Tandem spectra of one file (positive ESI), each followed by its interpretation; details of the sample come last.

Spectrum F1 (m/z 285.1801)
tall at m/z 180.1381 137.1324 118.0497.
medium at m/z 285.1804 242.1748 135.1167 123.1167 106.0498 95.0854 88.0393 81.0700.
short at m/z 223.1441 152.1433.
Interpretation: Ion formula C14H25N2O4+; adduct and structure open. Observed at 166 s.
Peak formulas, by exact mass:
81.0700: C6H9+
88.0393: C3H6NO2+
95.0854: C7H11+
106.0498: C3H8NO3+
118.0497: C4H8NO3+
123.1167: C9H15+
135.1167: C10H15+
137.1324: C10H17+
152.1433: C10H18N+
180.1381: C11H18NO+
223.1441: C12H19N2O2+
242.1748: C13H24NO3+
285.1804: C14H25N2O4+ precursor

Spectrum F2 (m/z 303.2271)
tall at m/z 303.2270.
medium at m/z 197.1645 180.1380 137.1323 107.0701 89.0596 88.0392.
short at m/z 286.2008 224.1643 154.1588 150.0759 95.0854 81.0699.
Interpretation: Ion formula probably C15H31N2O4+. Another ion of the same compound would help confirm this. Observed at 116 s.
Peak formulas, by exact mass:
81.0699: C6H9+
88.0392: C3H6NO2+
95.0854: C7H11+
107.0701: C4H11O3+
137.1323: C10H17+
150.0759: C5H12NO4+
154.1588: C10H20N+
197.1645: C11H21N2O+
224.1643: C13H22NO2+
286.2008: C15H28NO4+
303.2270: C15H31N2O4+ precursor

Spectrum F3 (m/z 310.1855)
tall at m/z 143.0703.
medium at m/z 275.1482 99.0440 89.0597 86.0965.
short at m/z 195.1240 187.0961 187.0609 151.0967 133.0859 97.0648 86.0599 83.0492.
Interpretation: Likely formula C13H24O7 ([M+NH4]+, ion C13H28NO7+). Observed at 118 s.
Peak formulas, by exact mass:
83.0492: C5H7O+
89.0597: C4H9O2+
97.0648: C6H9O+
99.0440: C5H7O2+
133.0859: C6H13O3+
143.0703: C7H11O3+
151.0967: C6H15O4+
275.1482: C13H23O6+

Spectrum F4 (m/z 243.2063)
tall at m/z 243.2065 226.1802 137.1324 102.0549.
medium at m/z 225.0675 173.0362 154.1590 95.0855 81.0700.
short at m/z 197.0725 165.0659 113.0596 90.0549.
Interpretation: Formula C13H26N2O2 ([M+H]+), rings plus double bonds: 2. No structure assigned. Observed at 139 s.
Peak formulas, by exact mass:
81.0700: C6H9+
90.0549: C3H8NO2+
95.0855: C7H11+
102.0549: C4H8NO2+
113.0596: C6H9O2+
137.1324: C10H17+
154.1590: C10H20N+
226.1802: C13H24NO2+
243.2065: C13H27N2O2+ precursor

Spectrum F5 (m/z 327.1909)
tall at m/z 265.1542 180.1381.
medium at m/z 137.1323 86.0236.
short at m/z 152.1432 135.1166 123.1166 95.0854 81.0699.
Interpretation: Ion formula probably C16H27N2O5+. Another ion of the same compound would help confirm this. Observed at 159 s.
Peak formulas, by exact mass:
81.0699: C6H9+
86.0236: C3H4NO2+
95.0854: C7H11+
123.1166: C9H15+
135.1166: C10H15+
137.1323: C10H17+
152.1432: C10H18N+
180.1381: C11H18NO+
265.1542: C14H21N2O3+

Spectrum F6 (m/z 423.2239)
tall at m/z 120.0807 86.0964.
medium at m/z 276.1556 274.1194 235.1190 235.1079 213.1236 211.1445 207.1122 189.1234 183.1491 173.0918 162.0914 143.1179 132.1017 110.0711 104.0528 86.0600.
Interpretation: Likely formula C20H30N4O6 ([M+H]+, ion C20H31N4O6+). Likely class: Polypeptides. Observed at 129 s.
Peak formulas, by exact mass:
86.0600: C4H8NO+
86.0964: C5H12N+
110.0711: C5H8N3+
120.0807: C8H10N+
132.1017: C6H14NO2+
143.1179: C7H15N2O+
162.0914: C10H12NO+
173.0918: C7H13N2O3+
183.1491: C10H19N2O+
189.1234: C8H17N2O3+
207.1122: C11H15N2O2+
211.1445: C11H19N2O2+
213.1236: C10H17N2O3+
235.1079: C12H15N2O3+
235.1190: C11H15N4O2+
274.1194: C14H16N3O3+
276.1556: C11H22N3O5+

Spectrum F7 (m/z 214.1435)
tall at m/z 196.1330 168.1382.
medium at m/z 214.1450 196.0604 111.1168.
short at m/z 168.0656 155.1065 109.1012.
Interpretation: Likely formula C11H19NO3 ([M+H]+, ion C11H20NO3+). Observed at 112 s.
Peak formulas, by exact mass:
109.1012: C8H13+
111.1168: C8H15+
155.1065: C9H15O2+
168.1382: C10H18NO+
196.1330: C11H18NO2+
214.1450: C11H20NO3+ precursor
Structure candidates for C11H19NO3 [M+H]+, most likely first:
CNC(=O)C1CCC(C)(C(=O)O)C1(C)C 0.10
CNC(=O)C1(C)CCC(C(=O)O)C1(C)C 0.04
none of these 0.86

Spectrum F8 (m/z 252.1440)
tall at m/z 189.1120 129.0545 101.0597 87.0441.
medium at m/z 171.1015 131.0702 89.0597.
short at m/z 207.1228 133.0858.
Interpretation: Ion formula C10H22NO6+; adduct and structure open. Observed at 100 s.
Peak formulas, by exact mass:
87.0441: C4H7O2+
89.0597: C4H9O2+
101.0597: C5H9O2+
129.0545: C6H9O3+
131.0702: C6H11O3+
133.0858: C6H13O3+
171.1015: C9H15O3+
189.1120: C9H17O4+
207.1228: C9H19O5+

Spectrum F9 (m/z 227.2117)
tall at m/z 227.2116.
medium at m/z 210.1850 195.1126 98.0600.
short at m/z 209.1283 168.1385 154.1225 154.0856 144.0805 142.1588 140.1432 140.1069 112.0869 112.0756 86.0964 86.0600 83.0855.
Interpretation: Likely formula C13H26N2O ([M+H]+, ion C13H27N2O+). Observed at 125 s.
Peak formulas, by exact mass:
83.0855: C6H11+
86.0600: C4H8NO+
86.0964: C5H12N+
98.0600: C5H8NO+
112.0756: C6H10NO+
140.1069: C8H14NO+
140.1432: C9H18N+
142.1588: C9H20N+
154.1225: C9H16NO+
168.1385: C10H18NO+
210.1850: C13H24NO+
227.2116: C13H27N2O+ precursor

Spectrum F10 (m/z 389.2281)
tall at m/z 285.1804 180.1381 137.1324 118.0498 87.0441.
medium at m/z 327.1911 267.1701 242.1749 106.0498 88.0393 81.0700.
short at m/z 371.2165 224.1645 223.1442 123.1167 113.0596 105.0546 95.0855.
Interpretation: Likely formula C18H32N2O7 ([M+H]+, ion C18H33N2O7+). Observed at 170 s.
Peak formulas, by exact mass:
81.0700: C6H9+
87.0441: C4H7O2+
88.0393: C3H6NO2+
95.0855: C7H11+
105.0546: C4H9O3+
106.0498: C3H8NO3+
113.0596: C6H9O2+
118.0498: C4H8NO3+
123.1167: C9H15+
137.1324: C10H17+
180.1381: C11H18NO+
223.1442: C12H19N2O2+
224.1645: C13H22NO2+
242.1749: C13H24NO3+
267.1701: C14H23N2O3+
285.1804: C14H25N2O4+
327.1911: C16H27N2O5+
371.2165: C18H31N2O6+

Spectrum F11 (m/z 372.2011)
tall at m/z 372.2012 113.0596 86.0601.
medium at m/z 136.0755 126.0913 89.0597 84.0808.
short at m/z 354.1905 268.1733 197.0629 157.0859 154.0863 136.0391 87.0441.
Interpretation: The ion is best explained as C18H30NO7+. Observed at 157 s.
Peak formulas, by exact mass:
84.0808: C5H10N+
86.0601: C4H8NO+
87.0441: C4H7O2+
89.0597: C4H9O2+
113.0596: C6H9O2+
126.0913: C7H12NO+
136.0391: C7H6NO2+
136.0755: C8H10NO+
154.0863: C8H12NO2+
157.0859: C8H13O3+
354.1905: C18H28NO6+
372.2012: C18H30NO7+ precursor

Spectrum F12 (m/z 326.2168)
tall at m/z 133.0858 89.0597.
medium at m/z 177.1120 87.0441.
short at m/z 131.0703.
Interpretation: Likely formula C14H28O7 ([M+NH4]+, ion C14H32NO7+). Observed at 143 s.
Peak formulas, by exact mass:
87.0441: C4H7O2+
89.0597: C4H9O2+
131.0703: C6H11O3+
133.0858: C6H13O3+
177.1120: C8H17O4+
Structure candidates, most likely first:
21-Crown-7, C1COCCOCCOCCOCCOCCOCCO1 as [M+NH4]+ 0.45
C=COCCOCCOCCOCCOCCOCCO as [M+NH4]+ 0.12
2-methyl-1,3,6,9,12,15,18-heptaoxacycloicosane, CC1OCCOCCOCCOCCOCCOCCO1 as [M+NH4]+ 0.07
NCCOCCOCCOCCOCCOCCOCCO as [M+H]+ 0.03
none of these 0.33

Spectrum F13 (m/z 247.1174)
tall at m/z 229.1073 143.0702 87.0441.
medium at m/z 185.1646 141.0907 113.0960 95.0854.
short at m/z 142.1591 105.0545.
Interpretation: Ion formula C11H19O6+; adduct and structure open. Observed at 150 s.
Peak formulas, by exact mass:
87.0441: C4H7O2+
95.0854: C7H11+
105.0545: C4H9O3+
113.0960: C7H13O+
141.0907: C8H13O2+
143.0702: C7H11O3+
229.1073: C11H17O5+

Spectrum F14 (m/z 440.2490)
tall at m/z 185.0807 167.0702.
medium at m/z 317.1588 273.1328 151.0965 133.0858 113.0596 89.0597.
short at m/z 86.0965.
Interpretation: Likely formula C19H34O10 ([M+NH4]+, ion C19H38NO10+). Observed at 158 s.
Peak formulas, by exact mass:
89.0597: C4H9O2+
113.0596: C6H9O2+
133.0858: C6H13O3+
151.0965: C6H15O4+
167.0702: C9H11O3+
185.0807: C9H13O4+

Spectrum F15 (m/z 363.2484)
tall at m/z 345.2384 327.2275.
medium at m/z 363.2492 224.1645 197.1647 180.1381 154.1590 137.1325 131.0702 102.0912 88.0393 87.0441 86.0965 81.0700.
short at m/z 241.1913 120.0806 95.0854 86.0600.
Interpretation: Likely formula C17H34N2O6 ([M+H]+, ion C17H35N2O6+). Observed at 119 s.
Peak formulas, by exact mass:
81.0700: C6H9+
86.0600: C4H8NO+
86.0965: C5H12N+
87.0441: C4H7O2+
88.0393: C3H6NO2+
95.0854: C7H11+
102.0912: C5H12NO+
120.0806: C8H10N+
131.0702: C6H11O3+
137.1325: C10H17+
154.1590: C10H20N+
180.1381: C11H18NO+
197.1647: C11H21N2O+
241.1913: C13H25N2O2+
327.2275: C17H31N2O4+
345.2384: C17H33N2O5+
363.2492: C17H35N2O6+ precursor

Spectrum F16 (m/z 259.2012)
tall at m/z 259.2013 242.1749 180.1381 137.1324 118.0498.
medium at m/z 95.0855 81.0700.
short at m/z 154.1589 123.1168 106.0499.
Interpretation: Ion formula probably C13H27N2O3+. Another ion of the same compound would help confirm this. Observed at 112 s.
Peak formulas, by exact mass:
81.0700: C6H9+
95.0855: C7H11+
106.0499: C3H8NO3+
118.0498: C4H8NO3+
123.1168: C9H15+
137.1324: C10H17+
154.1589: C10H20N+
180.1381: C11H18NO+
242.1749: C13H24NO3+
259.2013: C13H27N2O3+ precursor

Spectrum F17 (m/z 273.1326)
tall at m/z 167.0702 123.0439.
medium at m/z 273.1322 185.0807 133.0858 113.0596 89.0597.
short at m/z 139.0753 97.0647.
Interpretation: Ion formula probably C13H21O6+. Observed at 140 s.
Peak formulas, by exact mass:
89.0597: C4H9O2+
97.0647: C6H9O+
113.0596: C6H9O2+
123.0439: C7H7O2+
133.0858: C6H13O3+
139.0753: C8H11O2+
167.0702: C9H11O3+
185.0807: C9H13O4+
273.1322: C13H21O6+ precursor

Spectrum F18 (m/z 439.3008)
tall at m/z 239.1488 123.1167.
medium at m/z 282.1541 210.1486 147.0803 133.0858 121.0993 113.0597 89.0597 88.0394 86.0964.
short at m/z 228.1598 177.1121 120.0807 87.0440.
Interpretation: Ion formula probably C20H43N2O8+. Observed at 165 s.
Peak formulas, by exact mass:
86.0964: C5H12N+
87.0440: C4H7O2+
88.0394: C3H6NO2+
89.0597: C4H9O2+
113.0597: C6H9O2+
120.0807: C8H10N+
123.1167: C9H15+
133.0858: C6H13O3+
147.0803: C10H11O+
177.1121: C8H17O4+
210.1486: C12H20NO2+
228.1598: C12H22NO3+
239.1488: C10H23O6+
282.1541: C11H24NO7+

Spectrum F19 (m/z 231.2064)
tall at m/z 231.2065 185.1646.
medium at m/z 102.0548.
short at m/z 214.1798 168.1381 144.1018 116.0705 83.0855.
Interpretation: Ion formula C12H27N2O2+; adduct and structure open. Observed at 138 s.
Peak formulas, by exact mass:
83.0855: C6H11+
102.0548: C4H8NO2+
116.0705: C5H10NO2+
144.1018: C7H14NO2+
168.1381: C10H18NO+
185.1646: C10H21N2O+
214.1798: C12H24NO2+
231.2065: C12H27N2O2+ precursor

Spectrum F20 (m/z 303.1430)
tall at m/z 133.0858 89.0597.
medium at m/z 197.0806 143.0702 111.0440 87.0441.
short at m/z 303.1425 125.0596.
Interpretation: Ion formula probably C14H23O7+. Observed at 140 s.
Peak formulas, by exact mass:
87.0441: C4H7O2+
89.0597: C4H9O2+
111.0440: C6H7O2+
125.0596: C7H9O2+
133.0858: C6H13O3+
143.0702: C7H11O3+
197.0806: C10H13O4+
303.1425: C14H23O7+ precursor

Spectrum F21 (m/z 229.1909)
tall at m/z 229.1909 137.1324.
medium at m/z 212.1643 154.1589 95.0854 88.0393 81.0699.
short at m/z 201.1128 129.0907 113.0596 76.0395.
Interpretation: Likely formula C12H24N2O2 ([M+H]+, ion C12H25N2O2+). Observed at 120 s.
Peak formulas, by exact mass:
76.0395: C2H6NO2+
81.0699: C6H9+
88.0393: C3H6NO2+
95.0854: C7H11+
113.0596: C6H9O2+
129.0907: C7H13O2+
137.1324: C10H17+
154.1589: C10H20N+
212.1643: C12H22NO2+
229.1909: C12H25N2O2+ precursor
Structure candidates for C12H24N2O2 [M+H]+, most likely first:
COC(=O)NCC1(C)CC(N)CC(C)(C)C1 0.07
COC(=O)NC1CC(C)(C)CC(C)(CN)C1 0.03
none of these 0.90

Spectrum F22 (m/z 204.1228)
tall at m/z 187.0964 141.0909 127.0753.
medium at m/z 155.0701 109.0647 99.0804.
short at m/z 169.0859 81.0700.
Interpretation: Ion formula C9H18NO4+; adduct and structure open. Observed at 163 s.
Peak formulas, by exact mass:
81.0700: C6H9+
99.0804: C6H11O+
109.0647: C7H9O+
127.0753: C7H11O2+
141.0909: C8H13O2+
155.0701: C8H11O3+
169.0859: C9H13O3+
187.0964: C9H15O4+

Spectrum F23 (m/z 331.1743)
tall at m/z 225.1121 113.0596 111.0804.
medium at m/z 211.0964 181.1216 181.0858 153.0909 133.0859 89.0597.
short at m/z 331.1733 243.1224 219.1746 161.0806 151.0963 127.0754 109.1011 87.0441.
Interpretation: Ion formula probably C16H27O7+. Observed at 170 s.
Peak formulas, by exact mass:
87.0441: C4H7O2+
89.0597: C4H9O2+
109.1011: C8H13+
111.0804: C7H11O+
113.0596: C6H9O2+
127.0754: C7H11O2+
133.0859: C6H13O3+
151.0963: C6H15O4+
153.0909: C9H13O2+
161.0806: C7H13O4+
181.0858: C10H13O3+
181.1216: C11H17O2+
211.0964: C11H15O4+
219.1746: C15H23O+
225.1121: C12H17O4+
243.1224: C12H19O5+
331.1733: C16H27O7+ precursor

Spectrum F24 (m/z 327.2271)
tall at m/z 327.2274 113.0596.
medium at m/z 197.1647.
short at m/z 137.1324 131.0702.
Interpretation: Ion formula C17H31N2O4+; adduct and structure open. Observed at 169 s.
Peak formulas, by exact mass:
113.0596: C6H9O2+
131.0702: C6H11O3+
137.1324: C10H17+
197.1647: C11H21N2O+
327.2274: C17H31N2O4+ precursor

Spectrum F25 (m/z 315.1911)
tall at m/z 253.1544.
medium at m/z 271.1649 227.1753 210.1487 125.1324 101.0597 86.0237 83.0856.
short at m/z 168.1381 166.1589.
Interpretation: Likely formula C15H26N2O5 ([M+H]+, ion C15H27N2O5+). Observed at 157 s.
Peak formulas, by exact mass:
83.0856: C6H11+
86.0237: C3H4NO2+
101.0597: C5H9O2+
125.1324: C9H17+
166.1589: C11H20N+
168.1381: C10H18NO+
210.1487: C12H20NO2+
227.1753: C12H23N2O2+
253.1544: C13H21N2O3+
271.1649: C13H23N2O4+

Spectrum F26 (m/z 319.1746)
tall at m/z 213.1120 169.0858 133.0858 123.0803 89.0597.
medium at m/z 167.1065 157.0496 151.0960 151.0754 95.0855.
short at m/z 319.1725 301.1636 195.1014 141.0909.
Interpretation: Ion formula C15H27O7+; adduct and structure open. Observed at 174 s.
Peak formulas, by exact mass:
89.0597: C4H9O2+
95.0855: C7H11+
123.0803: C8H11O+
133.0858: C6H13O3+
141.0909: C8H13O2+
151.0754: C9H11O2+
151.0960: C6H15O4+
157.0496: C7H9O4+
167.1065: C10H15O2+
169.0858: C9H13O3+
213.1120: C11H17O4+
301.1636: C15H25O6+
319.1725: C15H27O7+ precursor

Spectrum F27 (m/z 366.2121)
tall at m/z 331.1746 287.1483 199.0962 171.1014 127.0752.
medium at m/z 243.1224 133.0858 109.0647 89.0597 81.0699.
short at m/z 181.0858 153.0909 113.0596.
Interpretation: Likely formula C16H28O8 ([M+NH4]+, ion C16H32NO8+). Observed at 156 s.
Peak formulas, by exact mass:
81.0699: C6H9+
89.0597: C4H9O2+
109.0647: C7H9O+
113.0596: C6H9O2+
127.0752: C7H11O2+
133.0858: C6H13O3+
153.0909: C9H13O2+
171.1014: C9H15O3+
181.0858: C10H13O3+
199.0962: C10H15O4+
287.1483: C14H23O6+
331.1746: C16H27O7+

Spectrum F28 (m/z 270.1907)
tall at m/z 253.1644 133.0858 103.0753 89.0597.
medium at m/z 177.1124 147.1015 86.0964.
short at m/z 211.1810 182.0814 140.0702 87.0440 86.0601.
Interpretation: 2,5,8,11,14-Pentaoxahexadecan-16-ol, COCCOCCOCCOCCOCCO; C11H24O6, [M+NH4]+. No standard was run. Likely class: Organooxygen compounds. Observed at 103 s.
Peak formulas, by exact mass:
87.0440: C4H7O2+
89.0597: C4H9O2+
103.0753: C5H11O2+ from *CCOCCOC
133.0858: C6H13O3+
147.1015: C7H15O3+ from *CCOCCOCCOC
177.1124: C8H17O4+
253.1644: C11H25O6+
Structure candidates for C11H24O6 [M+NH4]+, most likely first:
2,5,8,11,14-Pentaoxahexadecan-16-ol, COCCOCCOCCOCCOCCO 0.94
none of these 0.06

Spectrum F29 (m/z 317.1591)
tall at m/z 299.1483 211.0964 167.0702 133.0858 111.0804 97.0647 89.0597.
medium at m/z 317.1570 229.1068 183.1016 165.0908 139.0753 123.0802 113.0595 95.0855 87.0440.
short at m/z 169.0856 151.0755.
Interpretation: Ion formula C15H25O7+; adduct and structure open. Observed at 156 s.
Peak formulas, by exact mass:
87.0440: C4H7O2+
89.0597: C4H9O2+
95.0855: C7H11+
97.0647: C6H9O+
111.0804: C7H11O+
113.0595: C6H9O2+
123.0802: C8H11O+
133.0858: C6H13O3+
139.0753: C8H11O2+
151.0755: C9H11O2+
165.0908: C10H13O2+
167.0702: C9H11O3+
169.0856: C9H13O3+
183.1016: C10H15O3+
211.0964: C11H15O4+
229.1068: C11H17O5+
299.1483: C15H23O6+
317.1570: C15H25O7+ precursor

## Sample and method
Organism: Homo sapiens
MS platform: Q Exactive
Sample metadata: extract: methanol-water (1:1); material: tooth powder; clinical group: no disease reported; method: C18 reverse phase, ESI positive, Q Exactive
Data set: phase2 1000 teeth
